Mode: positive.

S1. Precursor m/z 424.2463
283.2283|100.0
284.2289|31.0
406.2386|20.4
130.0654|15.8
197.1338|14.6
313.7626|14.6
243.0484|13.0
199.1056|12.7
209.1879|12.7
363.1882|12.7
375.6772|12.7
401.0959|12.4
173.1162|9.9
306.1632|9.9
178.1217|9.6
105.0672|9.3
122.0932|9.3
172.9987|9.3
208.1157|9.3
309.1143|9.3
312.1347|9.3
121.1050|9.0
Fragments are those of a lysophosphatidylethanolamine. Mass fits LPE 14:1, C19H38NO7P, as [M+H]+. The chain is known only by its carbons and double bonds. Retention 3.8 min.
Fragment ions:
m/z 130.0654 C9H8N+
m/z 172.9987 C6H6O4P+
m/z 173.1162 C9H17O3+
m/z 178.1217 C11H16NO+
m/z 209.1879 C14H25O+
m/z 363.1882 C17H32O6P+ (C2H7NO lost)

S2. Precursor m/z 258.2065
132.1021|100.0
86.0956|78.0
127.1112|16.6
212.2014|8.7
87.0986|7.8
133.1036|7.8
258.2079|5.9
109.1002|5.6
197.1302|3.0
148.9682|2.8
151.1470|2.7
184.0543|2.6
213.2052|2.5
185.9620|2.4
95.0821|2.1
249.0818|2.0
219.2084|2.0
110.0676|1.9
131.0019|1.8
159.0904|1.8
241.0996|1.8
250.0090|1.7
Ion C14H28NO3+, likely [M+H]+ of C14H27NO3; structure open. Likely class: Carboxylic acids and derivatives. Confidence 0.98. Retention 3.8 min.
Structure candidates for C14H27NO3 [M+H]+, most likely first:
14% Leu-C8:0, CCCCCCCC(=O)NC(CC(C)C)C(=O)O
6% 3-methyl-2-(octanoylamino)pentanoic acid, CCCCCCCC(=O)NC(C(=O)O)C(C)CC (in silico)
80% not listed
Fragment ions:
m/z 86.0956 C5H12N+
m/z 109.1002 C8H13+
m/z 127.1112 C8H15O+
m/z 132.1021 C6H14NO2+
m/z 212.2014 C13H26NO+ (CH2O2 lost)
m/z 258.2079 precursor

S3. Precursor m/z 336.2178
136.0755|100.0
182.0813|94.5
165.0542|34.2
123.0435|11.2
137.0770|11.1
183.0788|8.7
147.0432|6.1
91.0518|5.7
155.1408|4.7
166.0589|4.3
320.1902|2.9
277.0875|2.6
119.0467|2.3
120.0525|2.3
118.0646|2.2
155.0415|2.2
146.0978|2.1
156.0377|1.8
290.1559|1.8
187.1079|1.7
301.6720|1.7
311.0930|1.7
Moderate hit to C10:0 N-Acyl Tyrosine, CCCCCCCCCC(=O)NC(Cc1ccc(O)cc1)C(=O)O; C19H29NO4 as [M+H]+. The formula is firmer than the structure. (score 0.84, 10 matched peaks). Retention 3.8 min.
Fragment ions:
m/z 123.0435 C7H7O2+
m/z 136.0755 C8H10NO+
m/z 147.0432 C9H7O2+
m/z 155.1408 C10H19O+
m/z 165.0542 C9H9O3+
m/z 182.0813 C9H12NO3+

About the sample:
Species: Escherichia coli
MS platform: maXis 4G
Study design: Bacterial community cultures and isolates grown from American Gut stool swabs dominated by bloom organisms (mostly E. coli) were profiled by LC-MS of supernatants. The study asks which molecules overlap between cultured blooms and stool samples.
Extract: solid-phase extraction, methanol eluate
Medium: tryptic soy broth
Material: culture supernatant
Dataset: AMG Bloom Attack
Repository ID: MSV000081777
